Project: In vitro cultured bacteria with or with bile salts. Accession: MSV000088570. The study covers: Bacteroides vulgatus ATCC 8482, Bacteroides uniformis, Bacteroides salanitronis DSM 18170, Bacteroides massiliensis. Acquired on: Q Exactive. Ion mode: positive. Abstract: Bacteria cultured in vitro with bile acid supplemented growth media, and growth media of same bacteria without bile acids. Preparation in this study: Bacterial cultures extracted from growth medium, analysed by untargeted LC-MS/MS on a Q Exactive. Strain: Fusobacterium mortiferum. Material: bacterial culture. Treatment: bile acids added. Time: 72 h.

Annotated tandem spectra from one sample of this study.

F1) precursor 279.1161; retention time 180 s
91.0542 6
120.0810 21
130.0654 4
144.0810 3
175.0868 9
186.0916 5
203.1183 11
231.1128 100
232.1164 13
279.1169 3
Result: Ion C14H19N2O2S+, likely [M+H]+ of C14H18N2O2S; structure open. Estimated probability 1.00.
Peaks:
- m/z 91.0542 C7H7+
- m/z 120.0810 C8H10N+
- m/z 175.0868 C10H11N2O+
- m/z 186.0916 C12H12NO+ loss of C2H7NOS
- m/z 203.1183 C12H15N2O+ loss of C2H4OS
- m/z 231.1128 C13H15N2O2+ loss of CH4S
- m/z 279.1169 C14H19N2O2S+ (precursor)
Ranked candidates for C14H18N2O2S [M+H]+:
- 3-benzyl-6-(2-methylsulfanylethyl)piperazine-2,5-dione, CSCCC1NC(=O)C(Cc2ccccc2)NC1=O (in silico) (16%)
- something else (84%)

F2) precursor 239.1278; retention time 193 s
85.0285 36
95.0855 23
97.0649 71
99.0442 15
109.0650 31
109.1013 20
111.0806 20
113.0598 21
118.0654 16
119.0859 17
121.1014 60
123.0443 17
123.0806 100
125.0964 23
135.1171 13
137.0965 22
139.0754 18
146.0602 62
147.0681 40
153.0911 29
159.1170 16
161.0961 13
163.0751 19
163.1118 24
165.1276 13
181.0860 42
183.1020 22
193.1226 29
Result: Composition C13H19O4+; not identified further. Another ion of the same compound would help confirm this. Estimated probability 0.93.
Peaks:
- m/z 85.0285 C4H5O2+
- m/z 95.0855 C7H11+
- m/z 97.0649 C6H9O+
- m/z 99.0442 C5H7O2+
- m/z 109.0650 C7H9O+
- m/z 109.1013 C8H13+
- m/z 111.0806 C7H11O+
- m/z 113.0598 C6H9O2+
- m/z 119.0859 C9H11+
- m/z 121.1014 C9H13+
- m/z 123.0443 C7H7O2+
- m/z 123.0806 C8H11O+
- m/z 125.0964 C8H13O+
- m/z 135.1171 C10H15+
- m/z 137.0965 C9H13O+
- m/z 139.0754 C8H11O2+
- m/z 153.0911 C9H13O2+ loss of C4H6O2
- m/z 159.1170 C12H15+ loss of CH4O4
- m/z 161.0961 C11H13O+ loss of C2H6O3
- m/z 163.0751 C10H11O2+ loss of C3H8O2
- m/z 163.1118 C11H15O+ loss of C2H4O3
- m/z 165.1276 C11H17O+ loss of C2H2O3
- m/z 181.0860 C10H13O3+ loss of C3H6O
- m/z 183.1020 C10H15O3+ loss of C3H4O
- m/z 193.1226 C12H17O2+ loss of CH2O2

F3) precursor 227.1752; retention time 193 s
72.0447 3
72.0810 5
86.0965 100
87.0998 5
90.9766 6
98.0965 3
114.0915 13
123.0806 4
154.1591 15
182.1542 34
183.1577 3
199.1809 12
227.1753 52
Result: Composition C12H23N2O2+; not identified further. Likely class: Carboxylic acids and derivatives. Estimated probability 1.00.
Peaks:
- m/z 72.0810 C4H10N+
- m/z 86.0965 C5H12N+
- m/z 114.0915 C6H12NO+
- m/z 154.1591 C10H20N+ loss of C2H3NO2
- m/z 182.1542 C11H20NO+ loss of CH3NO
- m/z 199.1809 C11H23N2O+ loss of CO
- m/z 227.1753 C12H23N2O2+ (precursor)

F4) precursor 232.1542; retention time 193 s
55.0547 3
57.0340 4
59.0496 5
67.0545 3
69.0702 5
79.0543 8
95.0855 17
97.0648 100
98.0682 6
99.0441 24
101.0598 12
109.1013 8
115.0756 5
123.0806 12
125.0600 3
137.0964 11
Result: Composition C11H22NO4+; not identified further. Estimated probability 1.00.
Peaks:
- m/z 59.0496 C3H7O+
- m/z 69.0702 C5H9+
- m/z 79.0543 C6H7+
- m/z 95.0855 C7H11+
- m/z 97.0648 C6H9O+
- m/z 99.0441 C5H7O2+
- m/z 101.0598 C5H9O2+
- m/z 109.1013 C8H13+
- m/z 115.0756 C6H11O2+
- m/z 123.0806 C8H11O+
- m/z 137.0964 C9H13O+ loss of C2H9NO3

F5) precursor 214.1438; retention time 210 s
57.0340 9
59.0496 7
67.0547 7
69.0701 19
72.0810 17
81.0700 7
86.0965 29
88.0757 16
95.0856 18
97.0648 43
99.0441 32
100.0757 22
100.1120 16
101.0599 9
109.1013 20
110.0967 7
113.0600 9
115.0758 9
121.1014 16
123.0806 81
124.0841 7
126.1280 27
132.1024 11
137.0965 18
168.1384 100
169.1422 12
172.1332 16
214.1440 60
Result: Ion C11H20NO3+, likely [M+H]+ of C11H19NO3; structure open. Estimated probability 0.95.
Peaks:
- m/z 57.0340 C3H5O+
- m/z 59.0496 C3H7O+
- m/z 67.0547 C5H7+
- m/z 69.0701 C5H9+
- m/z 72.0810 C4H10N+
- m/z 81.0700 C6H9+
- m/z 86.0965 C5H12N+
- m/z 88.0757 C4H10NO+
- m/z 95.0856 C7H11+
- m/z 97.0648 C6H9O+
- m/z 99.0441 C5H7O2+
- m/z 100.0757 C5H10NO+
- m/z 100.1120 C6H14N+
- m/z 101.0599 C5H9O2+
- m/z 109.1013 C8H13+
- m/z 110.0967 C7H12N+
- m/z 113.0600 C6H9O2+
- m/z 115.0758 C6H11O2+ loss of C5H9NO
- m/z 121.1014 C9H13+ loss of C2H7NO3
- m/z 123.0806 C8H11O+ loss of C3H9NO2
- m/z 126.1280 C8H16N+ loss of C3H4O3
- m/z 132.1024 C6H14NO2+ loss of C5H6O
- m/z 137.0965 C9H13O+ loss of C2H7NO2
- m/z 168.1384 C10H18NO+ loss of CH2O2
- m/z 172.1332 C9H18NO2+ loss of C2H2O
- m/z 214.1440 C11H20NO3+ (precursor)

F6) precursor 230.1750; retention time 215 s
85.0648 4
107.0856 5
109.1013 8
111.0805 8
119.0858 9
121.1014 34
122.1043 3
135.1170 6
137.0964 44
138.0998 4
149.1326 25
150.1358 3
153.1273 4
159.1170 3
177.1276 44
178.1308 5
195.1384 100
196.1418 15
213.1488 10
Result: Ion C12H24NO3+, likely [M+NH4]+ of C12H20O3; structure open. Likely class: Lactones. Estimated probability 0.96.
Peaks:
- m/z 107.0856 C8H11+
- m/z 109.1013 C8H13+
- m/z 111.0805 C7H11O+
- m/z 119.0858 C9H11+
- m/z 121.1014 C9H13+
- m/z 135.1170 C10H15+ loss of C2H9NO3
- m/z 137.0964 C9H13O+ loss of C3H11NO2
- m/z 149.1326 C11H17+ loss of CH7NO3
- m/z 177.1276 C12H17O+ loss of 2 H2O + NH3
- m/z 195.1384 C12H19O2+ loss of H2O + NH3
- m/z 213.1488 C12H21O3+ loss of NH3

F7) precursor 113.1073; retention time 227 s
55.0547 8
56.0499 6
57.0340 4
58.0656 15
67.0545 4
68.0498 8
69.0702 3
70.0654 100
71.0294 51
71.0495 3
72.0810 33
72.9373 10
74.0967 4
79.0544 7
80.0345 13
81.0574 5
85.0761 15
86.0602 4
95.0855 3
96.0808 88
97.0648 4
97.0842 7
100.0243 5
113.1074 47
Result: Composition C6H13N2+; not identified further. Estimated probability 1.00.
Peaks:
- m/z 55.0547 C4H7+ loss of C2H6N2
- m/z 56.0499 C3H6N+ loss of C3H7N
- m/z 58.0656 C3H8N+ loss of C3H5N
- m/z 68.0498 C4H6N+ loss of C2H7N
- m/z 70.0654 C4H8N+ loss of C2H5N
- m/z 72.0810 C4H10N+ loss of C2H3N
- m/z 85.0761 C4H9N2+ loss of C2H4
- m/z 96.0808 C6H10N+ loss of NH3
- m/z 113.1074 C6H13N2+ (precursor)

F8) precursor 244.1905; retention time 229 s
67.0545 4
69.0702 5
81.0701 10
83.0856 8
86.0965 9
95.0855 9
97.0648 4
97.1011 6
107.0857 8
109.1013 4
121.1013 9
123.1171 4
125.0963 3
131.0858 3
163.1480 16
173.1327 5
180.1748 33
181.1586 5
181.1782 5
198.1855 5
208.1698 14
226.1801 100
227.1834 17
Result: Ion C13H26NO3+, likely [M+H]+ of C13H25NO3; structure open. Estimated probability 0.97.
Peaks:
- m/z 67.0545 C5H7+
- m/z 69.0702 C5H9+
- m/z 81.0701 C6H9+
- m/z 83.0856 C6H11+
- m/z 86.0965 C5H12N+
- m/z 95.0855 C7H11+
- m/z 97.0648 C6H9O+
- m/z 97.1011 C7H13+
- m/z 107.0857 C8H11+
- m/z 121.1013 C9H13+
- m/z 163.1480 C12H19+ loss of CH7NO3
- m/z 173.1327 C13H17+ loss of H9NO3
- m/z 180.1748 C12H22N+ loss of CH2O2 + H2O
- m/z 181.1586 C12H21O+ loss of CH5NO2
- m/z 198.1855 C12H24NO+ loss of CH2O2
- m/z 208.1698 C13H22NO+ loss of 2 H2O
- m/z 226.1801 C13H24NO2+ loss of H2O
Ranked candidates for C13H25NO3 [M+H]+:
- 13-amino-13-oxotridecanoic acid, NC(=O)CCCCCCCCCCCC(=O)O (in silico) (21%)
- something else (79%)
